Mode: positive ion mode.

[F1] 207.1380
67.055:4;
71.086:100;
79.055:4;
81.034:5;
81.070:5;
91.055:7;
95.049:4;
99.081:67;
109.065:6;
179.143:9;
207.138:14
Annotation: Ion formula C13H19O2+; adduct and structure open. (p = 0.99). Retention time: 1086 s.
Peaks: 207.138: precursor; 179.143: C12H19O+ (CO lost); 109.065: C7H9O+ (C6H10O lost); 99.081: C6H11O+; 95.049: C6H7O+; 91.055: C7H7+; 81.070: C6H9+; 81.034: C5H5O+; 79.055: C6H7+; 71.086: C5H11+; 67.055: C5H7+

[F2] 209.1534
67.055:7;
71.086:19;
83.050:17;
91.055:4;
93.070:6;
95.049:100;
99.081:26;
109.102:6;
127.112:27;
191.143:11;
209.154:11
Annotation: Ion formula C13H21O2+; adduct and structure open. (p = 0.99). Retention time: 1088 s.
Peaks: 209.154: precursor; 191.143: C13H19O+ (H2O lost); 127.112: C8H15O+ (C5H6O lost); 109.102: C8H13+; 99.081: C6H11O+; 95.049: C6H7O+; 93.070: C7H9+; 91.055: C7H7+; 83.050: C5H7O+; 71.086: C5H11+; 67.055: C5H7+

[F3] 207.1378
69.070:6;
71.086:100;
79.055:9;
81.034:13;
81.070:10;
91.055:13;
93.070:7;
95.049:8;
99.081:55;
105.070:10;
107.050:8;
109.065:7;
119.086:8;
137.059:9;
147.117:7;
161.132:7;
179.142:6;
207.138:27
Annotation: Ion formula C13H19O2+; adduct and structure open. (p = 0.99). Retention time: 1092 s.
Peaks: 207.138: precursor; 161.132: C12H17+ (CH2O2 lost); 147.117: C11H15+ (C2H4O2 lost); 137.059: C8H9O2+ (C5H10 lost); 119.086: C9H11+ (C4H8O2 lost); 109.065: C7H9O+ (C6H10O lost); 107.050: C7H7O+; 105.070: C8H9+; 99.081: C6H11O+; 95.049: C6H7O+; 93.070: C7H9+; 91.055: C7H7+; 81.070: C6H9+; 81.034: C5H5O+; 79.055: C6H7+; 71.086: C5H11+; 69.070: C5H9+

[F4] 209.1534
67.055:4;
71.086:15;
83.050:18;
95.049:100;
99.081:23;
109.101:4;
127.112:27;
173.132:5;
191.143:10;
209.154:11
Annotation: Ion formula C13H21O2+; adduct and structure open. (p = 0.99). Retention time: 1094 s.
Peaks: 209.154: precursor; 191.143: C13H19O+ (H2O lost); 173.132: C13H17+ (2 H2O lost); 127.112: C8H15O+ (C5H6O lost); 109.101: C8H13+; 99.081: C6H11O+; 95.049: C6H7O+; 83.050: C5H7O+; 71.086: C5H11+; 67.055: C5H7+

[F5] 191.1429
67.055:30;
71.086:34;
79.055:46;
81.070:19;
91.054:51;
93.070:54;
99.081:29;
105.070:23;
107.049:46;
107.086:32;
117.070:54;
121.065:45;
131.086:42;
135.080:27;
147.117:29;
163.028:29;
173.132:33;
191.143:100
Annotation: Ion formula C13H19O+; adduct and structure open. (p = 1.00). Retention time: 1097 s.
Peaks: 191.143: precursor; 173.132: C13H17+ (H2O lost); 147.117: C11H15+ (C2H4O lost); 135.080: C9H11O+ (C4H8 lost); 131.086: C10H11+ (C3H8O lost); 121.065: C8H9O+ (C5H10 lost); 117.070: C9H9+ (C4H10O lost); 107.086: C8H11+ (C5H8O lost); 107.049: C7H7O+ (C6H12 lost); 105.070: C8H9+ (C5H10O lost); 99.081: C6H11O+ (C7H8 lost); 93.070: C7H9+ (C6H10O lost); 91.054: C7H7+; 81.070: C6H9+; 79.055: C6H7+; 71.086: C5H11+; 67.055: C5H7+

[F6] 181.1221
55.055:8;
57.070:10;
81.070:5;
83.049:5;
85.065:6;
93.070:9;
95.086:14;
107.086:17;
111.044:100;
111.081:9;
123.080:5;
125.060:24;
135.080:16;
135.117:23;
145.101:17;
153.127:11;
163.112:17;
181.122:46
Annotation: Ion formula C11H17O2+; adduct and structure open. (p = 1.00). Retention time: 1097 s.
Peaks: 181.122: precursor; 163.112: C11H15O+ (H2O lost); 153.127: C10H17O+ (CO lost); 145.101: C11H13+ (2 H2O lost); 135.117: C10H15+ (CH2O2 lost); 135.080: C9H11O+ (C2H6O lost); 125.060: C7H9O2+ (C4H8 lost); 123.080: C8H11O+ (C3H6O lost); 111.081: C7H11O+ (C4H6O lost); 111.044: C6H7O2+ (C5H10 lost); 107.086: C8H11+ (C3H6O2 lost); 95.086: C7H11+ (C4H6O2 lost); 93.070: C7H9+ (C4H8O2 lost); 85.065: C5H9O+ (C6H8O lost); 83.049: C5H7O+ (C6H10O lost); 81.070: C6H9+; 57.070: C4H9+; 55.055: C4H7+

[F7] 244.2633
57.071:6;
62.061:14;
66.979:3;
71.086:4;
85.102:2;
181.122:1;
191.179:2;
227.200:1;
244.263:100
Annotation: Ion C15H34NO+, likely [M+H]+ of C15H33NO; structure open. (p = 0.97). Retention time: 1098 s.
Candidates for C15H33NO [M+H]+, with the chance of each: 2-(tridecan-2-ylamino)ethanol, CCCCCCCCCCCC(C)NCCO 15%; something else 85%
Peaks: 244.263: precursor; 85.102: C6H13+; 71.086: C5H11+; 62.061: C2H8NO+; 57.071: C4H9+

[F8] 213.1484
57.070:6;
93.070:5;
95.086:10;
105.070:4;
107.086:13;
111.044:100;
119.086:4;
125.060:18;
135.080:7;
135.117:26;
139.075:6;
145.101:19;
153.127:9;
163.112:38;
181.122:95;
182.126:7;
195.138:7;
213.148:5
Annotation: Ion formula C12H21O3+; adduct and structure open. (p = 1.00). Retention time: 1103 s.
Peaks: 213.148: precursor; 195.138: C12H19O2+ (H2O lost); 181.122: C11H17O2+ (CH4O lost); 163.112: C11H15O+ (CH6O2 lost); 153.127: C10H17O+ (C2H4O2 lost); 145.101: C11H13+ (CH8O3 lost); 139.075: C8H11O2+ (C4H10O lost); 135.117: C10H15+ (C2H6O3 lost); 135.080: C9H11O+ (C3H10O2 lost); 125.060: C7H9O2+ (C5H12O lost); 119.086: C9H11+ (C3H10O3 lost); 111.044: C6H7O2+; 107.086: C8H11+; 105.070: C8H9+; 95.086: C7H11+; 93.070: C7H9+; 57.070: C4H9+

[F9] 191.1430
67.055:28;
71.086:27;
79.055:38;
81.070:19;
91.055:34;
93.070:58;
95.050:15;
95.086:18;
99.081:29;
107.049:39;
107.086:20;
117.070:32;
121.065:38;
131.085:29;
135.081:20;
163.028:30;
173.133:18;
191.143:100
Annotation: Ion formula C13H19O+; adduct and structure open. (p = 1.00). Retention time: 1103 s.
Peaks: 191.143: precursor; 173.133: C13H17+ (H2O lost); 135.081: C9H11O+ (C4H8 lost); 131.085: C10H11+ (C3H8O lost); 121.065: C8H9O+ (C5H10 lost); 117.070: C9H9+ (C4H10O lost); 107.086: C8H11+ (C5H8O lost); 107.049: C7H7O+ (C6H12 lost); 99.081: C6H11O+ (C7H8 lost); 95.086: C7H11+ (C6H8O lost); 95.050: C6H7O+ (C7H12 lost); 93.070: C7H9+ (C6H10O lost); 91.055: C7H7+; 81.070: C6H9+; 79.055: C6H7+; 71.086: C5H11+; 67.055: C5H7+

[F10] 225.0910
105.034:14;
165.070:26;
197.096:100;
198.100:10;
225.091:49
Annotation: Ion formula C15H13O2+; adduct and structure open. (p = 1.00). Retention time: 1106 s.
Peaks: 225.091: precursor; 197.096: C14H13O+ (CO lost); 165.070: C13H9+ (C2H4O2 lost); 105.034: C7H5O+

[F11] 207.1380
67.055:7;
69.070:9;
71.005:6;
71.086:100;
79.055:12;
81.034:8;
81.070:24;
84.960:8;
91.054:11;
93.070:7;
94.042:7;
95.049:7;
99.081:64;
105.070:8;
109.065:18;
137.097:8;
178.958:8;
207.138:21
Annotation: Ion formula C13H19O2+; adduct and structure open. (p = 0.99). Retention time: 1107 s.
Peaks: 207.138: precursor; 137.097: C9H13O+ (C4H6O lost); 109.065: C7H9O+ (C6H10O lost); 105.070: C8H9+; 99.081: C6H11O+; 95.049: C6H7O+; 93.070: C7H9+; 91.054: C7H7+; 81.070: C6H9+; 81.034: C5H5O+; 79.055: C6H7+; 71.086: C5H11+; 69.070: C5H9+; 67.055: C5H7+

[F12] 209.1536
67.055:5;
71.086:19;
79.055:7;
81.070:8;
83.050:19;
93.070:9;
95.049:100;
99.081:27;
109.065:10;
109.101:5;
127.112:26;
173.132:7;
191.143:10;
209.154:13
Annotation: Ion formula C13H21O2+; adduct and structure open. (p = 0.99). Retention time: 1108 s.
Peaks: 209.154: precursor; 191.143: C13H19O+ (H2O lost); 173.132: C13H17+ (2 H2O lost); 127.112: C8H15O+ (C5H6O lost); 109.101: C8H13+; 109.065: C7H9O+; 99.081: C6H11O+; 95.049: C6H7O+; 93.070: C7H9+; 83.050: C5H7O+; 81.070: C6H9+; 79.055: C6H7+; 71.086: C5H11+; 67.055: C5H7+

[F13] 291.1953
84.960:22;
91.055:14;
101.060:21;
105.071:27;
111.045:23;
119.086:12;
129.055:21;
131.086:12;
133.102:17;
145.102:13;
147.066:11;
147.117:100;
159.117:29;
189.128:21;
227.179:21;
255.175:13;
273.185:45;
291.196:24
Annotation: Ion formula C18H27O3+; adduct and structure open. (p = 1.00). Retention time: 1113 s.
Peaks: 291.196: precursor; 273.185: C18H25O2+ (H2O lost); 255.175: C18H23O+ (2 H2O lost); 227.179: C17H23+ (CH2O2 + H2O lost); 189.128: C13H17O+; 159.117: C12H15+; 147.117: C11H15+; 145.102: C11H13+; 133.102: C10H13+; 131.086: C10H11+; 129.055: C6H9O3+; 119.086: C9H11+; 111.045: C6H7O2+; 105.071: C8H9+; 101.060: C5H9O2+; 91.055: C7H7+

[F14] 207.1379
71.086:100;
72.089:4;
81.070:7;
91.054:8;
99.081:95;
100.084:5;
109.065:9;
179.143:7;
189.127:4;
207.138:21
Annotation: Ion formula C13H19O2+; adduct and structure open. (p = 0.99). Retention time: 1114 s.
Peaks: 207.138: precursor; 189.127: C13H17O+ (H2O lost); 179.143: C12H19O+ (CO lost); 109.065: C7H9O+ (C6H10O lost); 99.081: C6H11O+; 91.054: C7H7+; 81.070: C6H9+; 71.086: C5H11+

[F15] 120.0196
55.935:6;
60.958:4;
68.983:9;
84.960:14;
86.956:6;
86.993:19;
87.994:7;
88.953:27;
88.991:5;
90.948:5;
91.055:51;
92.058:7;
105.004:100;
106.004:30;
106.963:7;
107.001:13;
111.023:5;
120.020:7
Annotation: No confident match or formula. Retention time: 1115 s.

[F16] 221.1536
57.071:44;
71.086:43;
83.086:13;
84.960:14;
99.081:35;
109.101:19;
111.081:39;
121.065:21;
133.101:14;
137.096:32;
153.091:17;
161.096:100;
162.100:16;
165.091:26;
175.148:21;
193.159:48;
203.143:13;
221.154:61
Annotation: Ion formula C14H21O2+; adduct and structure open. (p = 1.00). Retention time: 1119 s.
Peaks: 221.154: precursor; 203.143: C14H19O+ (H2O lost); 193.159: C13H21O+ (CO lost); 175.148: C13H19+ (CH2O2 lost); 165.091: C10H13O2+ (C4H8 lost); 161.096: C11H13O+ (C3H8O lost); 153.091: C9H13O2+ (C5H8 lost); 137.096: C9H13O+ (C5H8O lost); 133.101: C10H13+ (C4H8O2 lost); 121.065: C8H9O+; 111.081: C7H11O+; 109.101: C8H13+; 99.081: C6H11O+; 83.086: C6H11+; 71.086: C5H11+; 57.071: C4H9+

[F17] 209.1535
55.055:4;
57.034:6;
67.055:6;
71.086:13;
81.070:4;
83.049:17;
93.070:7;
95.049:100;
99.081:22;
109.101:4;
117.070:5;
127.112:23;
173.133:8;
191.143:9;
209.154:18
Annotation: Ion formula C13H21O2+; adduct and structure open. (p = 0.99). Retention time: 1121 s.
Peaks: 209.154: precursor; 191.143: C13H19O+ (H2O lost); 173.133: C13H17+ (2 H2O lost); 127.112: C8H15O+ (C5H6O lost); 109.101: C8H13+; 99.081: C6H11O+; 95.049: C6H7O+; 93.070: C7H9+; 83.049: C5H7O+; 81.070: C6H9+; 71.086: C5H11+; 67.055: C5H7+; 57.034: C3H5O+; 55.055: C4H7+

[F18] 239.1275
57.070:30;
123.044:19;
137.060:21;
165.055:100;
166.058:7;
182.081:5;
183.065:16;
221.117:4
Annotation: Ion C13H19O4+, likely [M+H]+ of C13H18O4; structure open. (p = 0.96). Retention time: 1122 s.
Peaks: 221.117: C13H17O3+ (H2O lost); 183.065: C9H11O4+ (C4H8 lost); 165.055: C9H9O3+ (C4H10O lost); 137.060: C8H9O2+; 123.044: C7H7O2+; 57.070: C4H9+

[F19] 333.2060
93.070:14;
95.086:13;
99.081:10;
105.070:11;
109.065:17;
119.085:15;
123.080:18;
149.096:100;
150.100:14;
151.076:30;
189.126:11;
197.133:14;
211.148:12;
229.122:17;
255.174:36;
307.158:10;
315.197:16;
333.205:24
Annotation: Ion formula C20H29O4+; adduct and structure open. (p = 1.00). Retention time: 1125 s.
Peaks: 333.205: precursor; 315.197: C20H27O3+ (H2O lost); 255.174: C18H23O+ (C2H6O3 lost); 229.122: C15H17O2+; 211.148: C16H19+; 197.133: C15H17+; 151.076: C9H11O2+; 149.096: C10H13O+; 123.080: C8H11O+; 119.085: C9H11+; 109.065: C7H9O+; 105.070: C8H9+; 99.081: C6H11O+; 95.086: C7H11+; 93.070: C7H9+

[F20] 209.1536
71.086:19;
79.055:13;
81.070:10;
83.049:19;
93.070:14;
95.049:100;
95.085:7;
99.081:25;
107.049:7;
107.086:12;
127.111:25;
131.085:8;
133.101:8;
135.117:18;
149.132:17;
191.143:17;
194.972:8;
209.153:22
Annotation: Ion formula C13H21O2+; adduct and structure open. (p = 0.99). Retention time: 1128 s.
Peaks: 209.153: precursor; 191.143: C13H19O+ (H2O lost); 149.132: C11H17+ (C2H4O2 lost); 135.117: C10H15+ (C3H6O2 lost); 133.101: C10H13+ (C3H8O2 lost); 131.085: C10H11+ (C3H10O2 lost); 127.111: C8H15O+ (C5H6O lost); 107.086: C8H11+; 107.049: C7H7O+; 99.081: C6H11O+; 95.085: C7H11+; 95.049: C6H7O+; 93.070: C7H9+; 83.049: C5H7O+; 81.070: C6H9+; 79.055: C6H7+; 71.086: C5H11+

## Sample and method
Organism or sample type: Pavona decussata
Instrument: ThermoTM Q-ExactiveTM mass spectrometer
Study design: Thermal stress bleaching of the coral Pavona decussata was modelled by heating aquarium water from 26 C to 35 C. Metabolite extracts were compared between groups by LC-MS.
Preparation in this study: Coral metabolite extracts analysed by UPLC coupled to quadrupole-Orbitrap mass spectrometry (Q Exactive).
Sample: material: coral
Study: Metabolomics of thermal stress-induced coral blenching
